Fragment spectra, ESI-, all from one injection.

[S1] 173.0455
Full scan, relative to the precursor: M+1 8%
[41.003,34] C2HO-;[43.018,18] C2H3O-;[57.034,100] C3H5O-;[83.050,48] C5H7O- (loss of C2H2O4)
[85.029,40] C4H5O2- (loss of C3H4O3);[87.008,97] C3H3O3- (loss of C4H6O2);[104.995,17];[111.045,47] C6H7O2- (loss of CH2O3)
[129.055,25] C6H9O3- (loss of CO2);[173.045,20] C7H9O5- precursor
Call: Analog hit: Citramalic acid | CC(O)(CC(=O)O)C(=O)O | [M-H]- | delta +26.0157 | +C2H2. Ion C7H9O5-, neutral C7H10O5. Treat the relationship as a lead only. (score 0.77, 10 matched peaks). RT = 11.4 min Collision energy 35.

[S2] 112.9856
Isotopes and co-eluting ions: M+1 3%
[40.019,2];[44.998,64];[68.995,100] CF3- (loss of CO2);[112.985,1] C2F3O2- precursor
Call: Composition C2F3O2-; not identified further. Class: Carboxylic acids and derivatives. Possibly formed in the source. RT = 11.4 min Collision energy 35.

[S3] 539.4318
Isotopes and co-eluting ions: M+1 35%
[141.128,15] C9H17O-;[179.180,12] C13H23-;[213.185,7] C13H25O2-;[241.180,6] C14H25O3-
[259.190,22] C14H27O4-;[279.232,33] C18H31O2-;[297.242,27] C18H33O3-;[315.253,50] C18H35O4-
[521.419,14] C32H57O5- (loss of H2O);[539.430,100] C32H59O6- precursor
Call: Likely formula C32H60O6 ([M-H]-, ion C32H59O6-). RT = 11.5 min Collision energy 35.

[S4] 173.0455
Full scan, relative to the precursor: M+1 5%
[41.003,34] C2HO-;[43.018,21] C2H3O-;[57.034,100] C3H5O-;[83.050,48] C5H7O- (loss of C2H2O4)
[85.029,40] C4H5O2- (loss of C3H4O3);[87.008,99] C3H3O3- (loss of C4H6O2);[104.995,32];[111.045,48] C6H7O2- (loss of CH2O3)
[129.055,27] C6H9O3- (loss of CO2);[173.045,19] C7H9O5- precursor
Call: Level 3: related to the [M-H]- ion of Citramalic acid, CC(O)(CC(=O)O)C(=O)O, with +C2H2 (+26.0157 Da). Likely C7H10O5, observed as [M-H]-. The formula is firmer than the structure. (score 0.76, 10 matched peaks). RT = 11.5 min Collision energy 35.

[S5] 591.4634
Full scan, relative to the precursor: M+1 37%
[171.102,30] C9H15O3-;[201.112,47] C10H17O4-;[277.216,33] C18H29O2-;[279.232,8] C18H31O2-
[295.227,27] C18H31O3-;[297.243,13] C18H33O3-;[313.238,31] C18H33O4-;[389.341,7] C26H45O2-
[573.451,12] C36H61O5- (loss of H2O);[591.462,100] C36H63O6- precursor
Call: Composition C36H63O6-; not identified further. Class: Fatty Acyls. RT = 11.5 min Collision energy 35.

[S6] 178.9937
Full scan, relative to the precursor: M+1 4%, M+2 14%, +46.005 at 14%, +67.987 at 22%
[40.019,2];[68.995,100] CF3-;[73.008,2];[84.990,2]
[90.998,2];[92.995,33] C3F3- (loss of CHF3O);[108.990,38] C3F3O- (loss of CHF3);[111.005,3]
[158.987,14] C4F5O- (loss of HF);[178.993,6] C4HF6O- precursor
Call: Composition C4HF6O-; not identified further. RT = 11.5 min Collision energy 35.

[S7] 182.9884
[40.019,1];[66.999,3];[68.995,100] CF3-;[92.904,1]
[112.985,22] C2F3O2- (loss of CHF3);[116.995,8]
Call: Composition C3HF6O2-; not identified further. Class: Organooxygen compounds. RT = 11.5 min Collision energy 35.

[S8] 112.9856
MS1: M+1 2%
[40.019,2];[44.998,54];[68.995,100] CF3- (loss of CO2);[112.985,1] C2F3O2- precursor
Call: Composition C2F3O2-; not identified further. Class: Carboxylic acids and derivatives. Possibly formed in the source. RT = 11.5 min Collision energy 35.

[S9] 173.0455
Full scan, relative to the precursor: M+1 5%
[41.003,40] C2HO-;[57.034,99] C3H5O-;[68.995,18];[83.050,46] C5H7O- (loss of C2H2O4)
[85.029,48] C4H5O2- (loss of C3H4O3);[87.008,100] C3H3O3- (loss of C4H6O2);[104.995,38];[111.045,47] C6H7O2- (loss of CH2O3)
[129.055,29] C6H9O3- (loss of CO2);[173.045,20] C7H9O5- precursor
Call: Composition C7H9O5-; not identified further. RT = 11.5 min Collision energy 35.

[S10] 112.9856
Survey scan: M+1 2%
[40.019,1];[44.998,49];[68.995,100] CF3- (loss of CO2);[112.985,1] C2F3O2- precursor
Call: Composition C2F3O2-; not identified further. Class: Carboxylic acids and derivatives. Possibly formed in the source. RT = 11.5 min Collision energy 35.

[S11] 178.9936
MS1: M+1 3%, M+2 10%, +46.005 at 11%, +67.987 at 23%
[40.019,2];[68.995,100] CF3-;[73.008,1];[84.990,2]
[90.998,1];[92.995,30] C3F3- (loss of CHF3O);[108.990,38] C3F3O- (loss of CHF3);[111.005,2]
[158.987,16] C4F5O- (loss of HF);[178.993,5] C4HF6O- precursor
Call: Composition C4HF6O-; not identified further. RT = 11.6 min Collision energy 35.

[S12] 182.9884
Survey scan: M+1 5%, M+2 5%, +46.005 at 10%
[40.019,1];[66.999,2];[68.995,100] CF3-;[94.993,1]
[112.985,24] C2F3O2- (loss of CHF3);[116.995,7]
Call: Composition C3HF6O2-; not identified further. Class: Organooxygen compounds. RT = 11.6 min Collision energy 35.

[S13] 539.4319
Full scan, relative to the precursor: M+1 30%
[141.128,13] C9H17O-;[255.232,14] C16H31O2-;[259.191,12] C14H27O4-;[279.232,20] C18H31O2-
[297.243,24] C18H33O3-;[313.238,12];[315.253,91] C18H35O4-;[335.295,15] C22H39O2-
[521.420,22];[539.431,100] C32H59O6- precursor
Call: Likely formula C32H60O6 ([M-H]-, ion C32H59O6-). Class: Fatty Acyls. RT = 11.6 min Collision energy 35.

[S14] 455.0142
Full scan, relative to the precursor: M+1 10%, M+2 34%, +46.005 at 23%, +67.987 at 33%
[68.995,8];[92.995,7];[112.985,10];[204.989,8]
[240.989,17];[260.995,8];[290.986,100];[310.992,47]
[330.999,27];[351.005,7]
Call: Not annotated. RT = 11.6 min Collision energy 35.

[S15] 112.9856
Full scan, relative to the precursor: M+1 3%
[40.019,2];[44.998,52];[68.995,100] CF3- (loss of CO2);[112.985,1] C2F3O2- precursor
Call: Composition C2F3O2-; not identified further. Class: Carboxylic acids and derivatives. Possibly formed in the source. RT = 11.6 min Collision energy 35.

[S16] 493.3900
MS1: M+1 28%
[101.024,12] C4H5O3-;[151.149,8] C11H19-;[157.087,20] C8H13O3-;[195.138,46] C12H19O2-
[213.149,35] C12H21O3-;[271.227,12] C16H31O3-;[279.232,39] C18H31O2-;[297.243,97] C18H33O3-
[475.377,10] C30H51O4- (loss of H2O);[493.389,100] C30H53O5- precursor
Call: Tentative composition C30H53O5-. RT = 11.6 min Collision energy 35.

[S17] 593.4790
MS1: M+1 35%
[141.128,6] C9H17O-;[171.102,12] C9H15O3-;[277.216,4] C18H29O2-;[297.243,5] C18H33O3-
[315.253,7] C18H35O4-;[371.331,23] C26H43O-;[421.368,4];[557.456,9] C36H61O4- (loss of 2 H2O)
[575.467,20] C36H63O5- (loss of H2O);[593.478,100] C36H65O6- precursor
Call: Likely formula C36H66O6 ([M-H]-, ion C36H65O6-). Class: Fatty Acyls. RT = 11.6 min Collision energy 35.

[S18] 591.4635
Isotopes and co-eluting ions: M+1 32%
[171.102,23] C9H15O3-;[201.112,27] C10H17O4-;[223.169,5] C14H23O2-;[277.216,25] C18H29O2-
[279.232,6] C18H31O2-;[295.227,44] C18H31O3-;[297.243,10] C18H33O3-;[313.237,17] C18H33O4-
[573.451,11] C36H61O5- (loss of H2O);[591.462,100] C36H63O6- precursor
Call: Composition C36H63O6-; not identified further. Class: Fatty Acyls. RT = 11.6 min Collision energy 35.

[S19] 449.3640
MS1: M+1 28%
[170.987,7];[240.989,8];[256.983,9];[264.989,12]
[284.995,14];[305.001,12];[387.362,23] C27H47O- (loss of CH2O3);[405.373,67] C27H49O2- (loss of CO2)
[431.352,27] C28H47O3- (loss of H2O);[449.362,100] C28H49O4- precursor
Call: Likely formula C28H50O4 ([M-H]-, ion C28H49O4-). Class: Fatty Acyls. RT = 11.7 min Collision energy 35.

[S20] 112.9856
[40.019,1];[44.998,60];[68.995,100] CF3- (loss of CO2);[112.985,1] C2F3O2- precursor
Call: Composition C2F3O2-; not identified further. Class: Carboxylic acids and derivatives. Possibly formed in the source. RT = 11.7 min Collision energy 35.

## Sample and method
Organism: Homo sapiens
MS platform: Thermo Orbitrap Fusion Lumos Tribrid
This injection: treatment: CD19 CAR T cell therapy; clinical group: leukemia, long-term responder to CD19 CAR T therapy; material: bone marrow serum; method: reversed-phase negative; time: day 28 after CAR T infusion; outcome: Long-term responders
Title: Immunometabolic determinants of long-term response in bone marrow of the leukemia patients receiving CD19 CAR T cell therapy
